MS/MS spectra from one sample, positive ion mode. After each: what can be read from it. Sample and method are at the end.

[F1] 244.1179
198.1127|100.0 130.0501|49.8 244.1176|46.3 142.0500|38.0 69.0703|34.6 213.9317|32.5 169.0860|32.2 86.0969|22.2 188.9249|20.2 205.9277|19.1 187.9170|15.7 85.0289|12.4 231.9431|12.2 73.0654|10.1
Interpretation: Ion C11H18NO5+, likely [M+H]+ of C11H17NO5; structure open. Class: Carboxylic acids and derivatives. (p = 0.81). Observed at 96 s.
Possible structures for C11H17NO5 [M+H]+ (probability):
  CC(C)CC(C(=O)O)N1CC(C(=O)O)CC1=O: 0.22
  CCC(C)C(C(=O)O)N1CC(C(=O)O)CC1=O: 0.05
  something else: 0.73
Annotated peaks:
  244.1176 C11H18NO5+ precursor
  198.1127 C10H16NO3+
  169.0860 C9H13O3+
  142.0500 C6H8NO3+
  130.0501 C5H8NO3+
  86.0969 C5H12N+
  85.0289 C4H5O2+
  73.0654 C4H9O+
  69.0703 C5H9+

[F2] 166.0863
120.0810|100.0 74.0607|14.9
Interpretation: Phenylalanine, C9H11NO2, [M+H]+, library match (level 2). SMILES OC(=O)C(N)Cc1ccccc1. Observed at 70 s.
Annotated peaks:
  120.0810 C8H10N+

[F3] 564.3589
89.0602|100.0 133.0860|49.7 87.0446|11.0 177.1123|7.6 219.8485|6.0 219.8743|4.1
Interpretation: Formula C24H50O13, ion [M+NH4]+. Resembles dodecaethylene glycol (OCCOCCOCCOCCOCCOCCOCCOCCOCCOCCOCCOCCO) but not peak for peak; possibly an isomer. Observed at 246 s.
Annotated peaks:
  177.1123 C8H17O4+
  133.0860 C6H13O3+
  89.0602 C4H9O2+
  87.0446 C4H7O2+

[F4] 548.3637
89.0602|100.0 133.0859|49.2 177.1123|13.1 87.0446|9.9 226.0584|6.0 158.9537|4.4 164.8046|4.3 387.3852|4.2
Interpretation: Ion C24H54NO12+, likely [M+NH4]+ of C24H50O12; structure open. Class: Organooxygen compounds. (p = 0.93). Observed at 234 s.
Possible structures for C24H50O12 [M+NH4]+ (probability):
  CCOCCOCCOCCOCCOCCOCCOCCOCCOCCOCCOCCO (in silico): 0.13
  something else: 0.87
Annotated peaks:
  177.1123 C8H17O4+
  133.0859 C6H13O3+
  89.0602 C4H9O2+
  87.0446 C4H7O2+

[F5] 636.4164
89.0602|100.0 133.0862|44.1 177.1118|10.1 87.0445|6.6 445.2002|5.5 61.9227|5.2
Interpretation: Ion C28H62NO14+, likely [M+NH4]+ of C28H58O14; structure open. (p = 0.93). Observed at 254 s.
Possible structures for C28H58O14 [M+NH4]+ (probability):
  CCOCCOCCOCCOCCOCCOCCOCCOCCOCCOCCOCCOCCOCCO: 0.19
  OCCOCCOCCOCCOCCOCCOCCCCOCCOCCOCCOCCOCCOCCO (in silico): 0.13
  something else: 0.68
Annotated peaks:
  177.1118 C8H17O4+
  133.0862 C6H13O3+
  89.0602 C4H9O2+
  87.0445 C4H7O2+

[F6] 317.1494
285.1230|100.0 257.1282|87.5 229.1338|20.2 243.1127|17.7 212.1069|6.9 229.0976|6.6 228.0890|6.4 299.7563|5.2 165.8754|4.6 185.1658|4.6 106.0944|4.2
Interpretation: Ion C17H21N2O4+, likely [M+H]+ of C17H20N2O4; structure open. (p = 0.82). Observed at 408 s.
Annotated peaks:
  285.1230 C16H17N2O3+
  257.1282 C15H17N2O2+
  243.1127 C14H15N2O2+
  229.1338 C14H17N2O+
  229.0976 C13H13N2O2+
  212.1069 C14H14NO+

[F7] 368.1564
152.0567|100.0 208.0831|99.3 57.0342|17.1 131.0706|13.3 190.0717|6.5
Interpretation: Ion C15H22N5O6+, likely [M+H]+ of C15H21N5O6; structure open. (p = 0.98). Observed at 235 s.
Possible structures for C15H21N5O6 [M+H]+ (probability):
  CCC(=O)Nc1nc2c(ncn2COC(CO)COC(=O)CC)c(=O)[nH]1 (in silico): 0.18
  something else: 0.82
Annotated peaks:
  208.0831 C8H10N5O2+
  152.0567 C5H6N5O+
  131.0706 C6H11O3+
  57.0342 C3H5O+

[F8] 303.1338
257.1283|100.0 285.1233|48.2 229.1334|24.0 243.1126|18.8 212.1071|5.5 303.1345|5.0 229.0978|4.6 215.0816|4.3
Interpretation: Ion formula C16H19N2O4+; adduct and structure open. (p = 1.00). Observed at 338 s.
Annotated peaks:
  303.1345 C16H19N2O4+ precursor
  285.1233 C16H17N2O3+
  257.1283 C15H17N2O2+
  243.1126 C14H15N2O2+
  229.1334 C14H17N2O+
  229.0978 C13H13N2O2+
  215.0816 C12H11N2O2+
  212.1071 C14H14NO+

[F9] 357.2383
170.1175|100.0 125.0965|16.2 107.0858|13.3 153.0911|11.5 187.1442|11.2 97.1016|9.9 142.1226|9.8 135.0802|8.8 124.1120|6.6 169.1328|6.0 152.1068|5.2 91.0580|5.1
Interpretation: Ion C18H33N2O5+, likely [M+H]+ of C18H32N2O5; structure open. (p = 0.94). Observed at 380 s.
Possible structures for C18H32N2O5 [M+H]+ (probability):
  NC(=O)CCCCCCCC(=O)NC(=O)CCCCCCCC(=O)O (in silico): 0.19
  something else: 0.81
Annotated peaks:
  187.1442 C9H19N2O2+
  170.1175 C9H16NO2+
  153.0911 C9H13O2+
  152.1068 C9H14NO+
  142.1226 C8H16NO+
  135.0802 C9H11O+
  125.0965 C8H13O+
  124.1120 C8H14N+
  107.0858 C8H11+
  97.1016 C7H13+

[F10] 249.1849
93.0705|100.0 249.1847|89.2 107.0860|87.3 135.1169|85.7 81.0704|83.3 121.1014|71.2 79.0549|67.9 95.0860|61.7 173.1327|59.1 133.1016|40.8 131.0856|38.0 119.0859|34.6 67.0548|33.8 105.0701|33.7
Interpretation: Ion formula C16H25O2+; adduct and structure open. (p = 1.00). Observed at 425 s.
Annotated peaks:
  249.1847 C16H25O2+ precursor
  173.1327 C13H17+
  135.1169 C10H15+
  133.1016 C10H13+
  131.0856 C10H11+
  121.1014 C9H13+
  119.0859 C9H11+
  107.0860 C8H11+
  105.0701 C8H9+
  95.0860 C7H11+
  93.0705 C7H9+
  81.0704 C6H9+
  79.0549 C6H7+
  67.0548 C5H7+

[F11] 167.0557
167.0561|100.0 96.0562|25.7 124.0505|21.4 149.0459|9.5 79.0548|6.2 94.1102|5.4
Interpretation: Ion formula C6H7N4O2+; adduct and structure open. Possibly formed in the source. (p = 0.90). Observed at 121 s.
Annotated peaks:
  167.0561 C6H7N4O2+ precursor
  149.0459 C6H5N4O+
  124.0505 C5H6N3O+
  96.0562 C4H6N3+

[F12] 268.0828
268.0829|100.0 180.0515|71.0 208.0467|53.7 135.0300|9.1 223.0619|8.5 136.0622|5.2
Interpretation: Ion C13H10N5O2+, likely [M+H]+ of C13H9N5O2; structure open. Class: Organooxygen compounds. (p = 0.99). Observed at 270 s.
Possible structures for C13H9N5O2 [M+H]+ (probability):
  Nc1nc(=O)c2nc(C(=O)c3ccccc3)cnc2[nH]1 (in silico): 0.14
  Nc1nc2nc(C(=O)c3ccccc3)cnc2c(=O)[nH]1 (in silico): 0.08
  something else: 0.78
Annotated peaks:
  268.0829 C13H10N5O2+ precursor
  223.0619 C12H7N4O+
  180.0515 C6H6N5O2+
  136.0622 C5H6N5+
  135.0300 C5H3N4O+

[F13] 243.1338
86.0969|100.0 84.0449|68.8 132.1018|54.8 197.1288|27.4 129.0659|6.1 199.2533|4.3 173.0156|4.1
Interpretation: Ion formula C11H19N2O4+; adduct and structure open. Class: Carboxylic acids and derivatives. (p = 1.00). Observed at 186 s.
Annotated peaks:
  197.1288 C10H17N2O2+
  132.1018 C6H14NO2+
  129.0659 C5H9N2O2+
  86.0969 C5H12N+
  84.0449 C4H6NO+

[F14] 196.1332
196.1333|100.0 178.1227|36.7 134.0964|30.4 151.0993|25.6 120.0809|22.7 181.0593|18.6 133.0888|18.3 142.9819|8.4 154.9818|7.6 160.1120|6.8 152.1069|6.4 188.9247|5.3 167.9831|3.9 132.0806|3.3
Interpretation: Ion formula C11H18NO2+; adduct and structure open. Class: Benzene and substituted derivatives. (p = 1.00). Observed at 82 s.
Annotated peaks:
  196.1333 C11H18NO2+ precursor
  178.1227 C11H16NO+
  160.1120 C11H14N+
  152.1069 C9H14NO+
  151.0993 C9H13NO+•
  134.0964 C9H12N+
  132.0806 C9H10N+
  120.0809 C8H10N+

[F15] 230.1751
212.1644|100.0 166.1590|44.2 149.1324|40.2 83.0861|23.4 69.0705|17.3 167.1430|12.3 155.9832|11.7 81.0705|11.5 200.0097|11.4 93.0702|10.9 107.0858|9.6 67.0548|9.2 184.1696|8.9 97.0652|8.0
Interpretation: Ion C12H24NO3+, likely [M+H]+ of C12H23NO3; structure open. Class: Fatty Acyls. (p = 0.96). Observed at 385 s.
Possible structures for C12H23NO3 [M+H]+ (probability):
  12-amino-12-oxododecanoic acid, NC(=O)CCCCCCCCCCC(=O)O (in silico): 0.21
  something else: 0.79
Annotated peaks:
  212.1644 C12H22NO2+
  184.1696 C11H22NO+
  167.1430 C11H19O+
  166.1590 C11H20N+
  149.1324 C11H17+
  107.0858 C8H11+
  97.0652 C6H9O+
  93.0702 C7H9+
  83.0861 C6H11+
  81.0705 C6H9+
  69.0705 C5H9+
  67.0548 C5H7+

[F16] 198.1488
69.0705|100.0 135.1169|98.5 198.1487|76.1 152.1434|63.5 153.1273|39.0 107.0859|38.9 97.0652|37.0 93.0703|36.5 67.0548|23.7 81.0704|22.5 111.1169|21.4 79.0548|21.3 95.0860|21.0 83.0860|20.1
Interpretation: Ion formula C11H20NO2+; adduct and structure open. (p = 1.00). Observed at 333 s.
Possible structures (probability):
  azacyclododecane-2,12-dione, O=C1CCCCCCCCCC(=O)N1 as [M+H]+: 0.08
  11-amino-11-oxoundecanoic acid, NC(=O)CCCCCCCCCC(=O)O as [M+H-H2O]+ (in silico): 0.03
  something else: 0.89
Annotated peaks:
  198.1487 C11H20NO2+ precursor
  153.1273 C10H17O+
  152.1434 C10H18N+
  135.1169 C10H15+
  111.1169 C8H15+
  107.0859 C8H11+
  97.0652 C6H9O+
  95.0860 C7H11+
  93.0703 C7H9+
  83.0860 C6H11+
  81.0704 C6H9+
  79.0548 C6H7+
  69.0705 C5H9+
  67.0548 C5H7+

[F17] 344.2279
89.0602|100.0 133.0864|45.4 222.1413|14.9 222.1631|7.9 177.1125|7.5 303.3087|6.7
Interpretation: C14H30O8, seen as [M+NH4]+; assigned to heptaethylene glycol, OCCOCCOCCOCCOCCOCCOCCO. Class: Organooxygen compounds. (p = 0.92). Observed at 157 s.
Possible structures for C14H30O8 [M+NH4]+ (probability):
  heptaethylene glycol, OCCOCCOCCOCCOCCOCCOCCO: 0.92
  something else: 0.08
Annotated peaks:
  177.1125 C8H17O4+
  133.0864 C6H13O3+
  89.0602 C4H9O2+

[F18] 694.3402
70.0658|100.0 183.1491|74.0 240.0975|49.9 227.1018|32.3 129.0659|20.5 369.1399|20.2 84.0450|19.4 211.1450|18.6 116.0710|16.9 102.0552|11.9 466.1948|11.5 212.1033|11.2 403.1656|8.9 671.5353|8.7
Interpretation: Ion C31H48N7O11+, likely [M+H]+ of C31H47N7O11; structure open. Class: Polypeptides. (p = 0.96). Observed at 231 s.
Possible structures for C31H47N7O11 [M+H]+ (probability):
  CCC(C)C(NC(=O)C1CCCN1C(=O)C(CCC(=O)O)NC(=O)C(CCC(N)=O)NC(=O)C1CCC(=O)N1)C(=O)N1CCCC1C(=O)O (in silico): 0.09
  CC(C)CC(NC(=O)C1CCCN1C(=O)C(CCC(=O)O)NC(=O)C(CCC(N)=O)NC(=O)C1CCC(=O)N1)C(=O)N1CCCC1C(=O)O (in silico): 0.03
  something else: 0.88
Annotated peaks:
  466.1948 C20H28N5O8+
  240.0975 C10H14N3O4+
  227.1018 C8H13N5O3+•
  212.1033 C9H14N3O3+
  211.1450 C11H19N2O2+
  183.1491 C10H19N2O+
  129.0659 C5H9N2O2+
  116.0710 C5H10NO2+
  102.0552 C4H8NO2+
  84.0450 C4H6NO+
  70.0658 C4H8N+

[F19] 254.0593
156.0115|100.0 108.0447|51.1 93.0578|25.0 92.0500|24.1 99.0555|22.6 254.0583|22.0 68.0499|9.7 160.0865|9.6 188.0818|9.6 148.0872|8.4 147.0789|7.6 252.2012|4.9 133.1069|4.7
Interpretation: Ion C10H12N3O3S+, likely [M+H]+ of C10H11N3O3S; structure open. Class: Benzene and substituted derivatives. (p = 1.00). Observed at 287 s.
Annotated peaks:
  254.0583 C10H12N3O3S+ precursor
  188.0818 C10H10N3O+
  160.0865 C9H10N3+
  156.0115 C6H6NO2S+
  148.0872 C8H10N3+
  108.0447 C6H6NO+
  99.0555 C4H7N2O+
  93.0578 C6H7N+•
  92.0500 C6H6N+
  68.0499 C4H6N+

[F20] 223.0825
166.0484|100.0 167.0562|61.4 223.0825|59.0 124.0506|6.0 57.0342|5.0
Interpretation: Ion C9H11N4O3+, likely [M+H]+ of C9H10N4O3; structure open. Class: Pteridines and derivatives. (p = 1.00). Observed at 135 s.
Possible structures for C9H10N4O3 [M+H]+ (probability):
  CCC(=O)C1=NC2C(O)=NC(O)=NC2=NC1 (in silico): 0.14
  something else: 0.86
Annotated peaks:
  223.0825 C9H11N4O3+ precursor
  167.0562 C6H7N4O2+
  166.0484 C6H6N4O2+•
  124.0506 C5H6N3O+
  57.0342 C3H5O+

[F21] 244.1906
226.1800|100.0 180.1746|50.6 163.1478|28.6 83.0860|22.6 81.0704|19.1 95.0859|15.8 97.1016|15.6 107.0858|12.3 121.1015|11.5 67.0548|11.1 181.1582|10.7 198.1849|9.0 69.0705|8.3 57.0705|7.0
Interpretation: Ion C13H26NO3+, likely [M+H]+ of C13H25NO3; structure open. (p = 0.98). Observed at 434 s.
Possible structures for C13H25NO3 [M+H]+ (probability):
  13-amino-13-oxotridecanoic acid, NC(=O)CCCCCCCCCCCC(=O)O (in silico): 0.21
  something else: 0.79
Annotated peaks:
  226.1800 C13H24NO2+
  198.1849 C12H24NO+
  181.1582 C12H21O+
  180.1746 C12H22N+
  163.1478 C12H19+
  121.1015 C9H13+
  107.0858 C8H11+
  97.1016 C7H13+
  95.0859 C7H11+
  83.0860 C6H11+
  81.0704 C6H9+
  69.0705 C5H9+
  67.0548 C5H7+
  57.0705 C4H9+

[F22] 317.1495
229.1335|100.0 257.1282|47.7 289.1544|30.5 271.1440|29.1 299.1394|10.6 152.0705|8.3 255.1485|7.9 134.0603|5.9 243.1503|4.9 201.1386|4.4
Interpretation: Ion C17H21N2O4+, likely [M+H]+ of C17H20N2O4; structure open. Class: Tetrapyrroles and derivatives. (p = 0.86). Observed at 362 s.
Possible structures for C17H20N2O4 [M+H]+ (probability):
  CCC1=C(C)C(=O)NC1=Cc1[nH]c(C=O)c(CCC(=O)O)c1C (in silico): 0.11
  CCC1=C(C)C(=Cc2[nH]c(C=O)c(CCC(=O)O)c2C)NC1=O (in silico): 0.05
  something else: 0.84
Annotated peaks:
  299.1394 C17H19N2O3+
  289.1544 C16H21N2O3+
  271.1440 C16H19N2O2+
  257.1282 C15H17N2O2+
  243.1503 C15H19N2O+
  229.1335 C14H17N2O+
  201.1386 C13H17N2+
  152.0705 C8H10NO2+
  134.0603 C8H8NO+

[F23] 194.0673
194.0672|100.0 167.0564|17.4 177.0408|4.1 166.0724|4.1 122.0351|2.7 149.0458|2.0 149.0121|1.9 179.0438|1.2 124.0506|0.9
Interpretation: Ion C7H8N5O2+, likely [M+H]+ of C7H7N5O2; structure open. Class: Pteridines and derivatives. (p = 1.00). Observed at 70 s.
Possible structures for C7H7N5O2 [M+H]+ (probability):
  6-(hydroxymethyl)-2-imino-1H-pteridin-4-ol, N=c1nc(O)c2nc(CO)cnc2[nH]1: 0.43
  2-amino-3-methyl-5H-pteridine-4,6-dione, Cn1c(N)nc2ncc(=O)[nH]c2c1=O: 0.08
  2-amino-7-methyl-3,5-dihydropteridine-4,6-dione, Cc1nc2[nH]c(=N)nc(O)c2[nH]c1=O: 0.05
  2-amino-3-methyl-8H-pteridine-4,7-dione, Cn1c(N)nc2[nH]c(=O)cnc2c1=O: 0.03
  something else: 0.41
Annotated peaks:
  194.0672 C7H8N5O2+ precursor
  177.0408 C7H5N4O2+
  167.0564 C6H7N4O2+
  166.0724 C6H8N5O+
  149.0458 C6H5N4O+
  124.0506 C5H6N3O+
  122.0351 C5H4N3O+

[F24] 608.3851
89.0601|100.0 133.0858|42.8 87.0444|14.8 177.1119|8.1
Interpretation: C26H54O14, seen as [M+NH4]+; assigned to HO-PEG13-OH, OCCOCCOCCOCCOCCOCCOCCOCCOCCOCCOCCOCCOCCO. Class: Organooxygen compounds. (p = 0.97). Observed at 253 s.
Possible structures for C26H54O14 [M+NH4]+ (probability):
  HO-PEG13-OH, OCCOCCOCCOCCOCCOCCOCCOCCOCCOCCOCCOCCOCCO: 0.97
  something else: 0.03
Annotated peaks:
  177.1119 C8H17O4+
  133.0858 C6H13O3+
  89.0601 C4H9O2+
  87.0444 C4H7O2+

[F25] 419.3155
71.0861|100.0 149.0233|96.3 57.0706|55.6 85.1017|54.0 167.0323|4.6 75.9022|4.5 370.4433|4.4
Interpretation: Not annotated. Observed at 128 s.

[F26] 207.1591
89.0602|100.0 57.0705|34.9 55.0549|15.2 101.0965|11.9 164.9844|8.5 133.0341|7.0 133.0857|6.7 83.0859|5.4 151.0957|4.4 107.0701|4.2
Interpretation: C10H22O4, seen as [M+H]+; assigned to Triethylene glycol monobutyl ether, CCCCOCCOCCOCCO. Class: Organooxygen compounds. (p = 0.91). Observed at 280 s.
Possible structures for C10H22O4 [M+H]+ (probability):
  Triethylene glycol monobutyl ether, CCCCOCCOCCOCCO: 0.91
  something else: 0.09
Annotated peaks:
  133.0857 C6H13O3+
  107.0701 C4H11O3+
  101.0965 C6H13O+
  89.0602 C4H9O2+
  83.0859 C6H11+
  57.0705 C4H9+
  55.0549 C4H7+

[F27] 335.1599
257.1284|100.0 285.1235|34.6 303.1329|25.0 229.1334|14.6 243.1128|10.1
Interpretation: Ion C17H23N2O5+, likely [M+H]+ of C17H22N2O5; structure open. (p = 0.92). Observed at 339 s.
Annotated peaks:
  285.1235 C16H17N2O3+
  257.1284 C15H17N2O2+
  243.1128 C14H15N2O2+
  229.1334 C14H17N2O+

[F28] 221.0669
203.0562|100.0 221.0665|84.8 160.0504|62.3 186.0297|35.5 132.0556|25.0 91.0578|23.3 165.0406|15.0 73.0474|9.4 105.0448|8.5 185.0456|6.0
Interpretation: [M+H]+, C9H8N4O3, CCC(=O)c1cnc2[nH]c(=O)[nH]c(=O)c2n1, 6-propionylpteridine-2,4(1H,3H)-dione [level 2]. Observed at 164 s.
Annotated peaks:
  221.0665 C9H9N4O3+ precursor
  203.0562 C9H7N4O2+
  185.0456 C9H5N4O+
  165.0406 C6H5N4O2+
  160.0504 C8H6N3O+
  132.0556 C7H6N3+
  105.0448 C6H5N2+

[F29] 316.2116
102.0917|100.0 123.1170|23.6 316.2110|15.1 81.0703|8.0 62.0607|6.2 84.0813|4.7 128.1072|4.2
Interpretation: Ion C16H30NO5+, likely [M+H]+ of C16H29NO5; structure open. (p = 0.90). Observed at 126 s.
Possible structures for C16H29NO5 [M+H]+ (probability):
  COC(=O)CCC(=O)OCCN1C(C)(C)CC(O)CC1(C)C: 0.11
  CC1(C)CC(OC(=O)CCCC(=O)O)CC(C)(C)N1CCO (in silico): 0.03
  COC(=O)CCC(=O)OC1CC(C)(C)N(CCO)C(C)(C)C1 (in silico): 0.03
  something else: 0.83
Annotated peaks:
  316.2110 C16H30NO5+ precursor
  128.1072 C7H14NO+
  123.1170 C9H15+
  102.0917 C5H12NO+
  84.0813 C5H10N+
  81.0703 C6H9+
  62.0607 C2H8NO+

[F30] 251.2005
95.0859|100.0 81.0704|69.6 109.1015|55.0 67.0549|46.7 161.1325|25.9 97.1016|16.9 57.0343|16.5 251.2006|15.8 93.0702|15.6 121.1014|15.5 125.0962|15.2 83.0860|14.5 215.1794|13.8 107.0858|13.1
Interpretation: Ion formula C16H27O2+; adduct and structure open. Class: Fatty Acyls. (p = 1.00). Observed at 419 s.
Annotated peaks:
  251.2006 C16H27O2+ precursor
  215.1794 C16H23+
  161.1325 C12H17+
  125.0962 C8H13O+
  121.1014 C9H13+
  109.1015 C8H13+
  107.0858 C8H11+
  97.1016 C7H13+
  95.0859 C7H11+
  93.0702 C7H9+
  83.0860 C6H11+
  81.0704 C6H9+
  67.0549 C5H7+
  57.0343 C3H5O+

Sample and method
Sample origin: Synechococcus elongatus
Acquired on: Q Exactive HF
Preparation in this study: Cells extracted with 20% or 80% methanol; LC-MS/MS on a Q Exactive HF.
Strain: PCC 7942
Genotype: wild type
Extract: 20% methanol
Study: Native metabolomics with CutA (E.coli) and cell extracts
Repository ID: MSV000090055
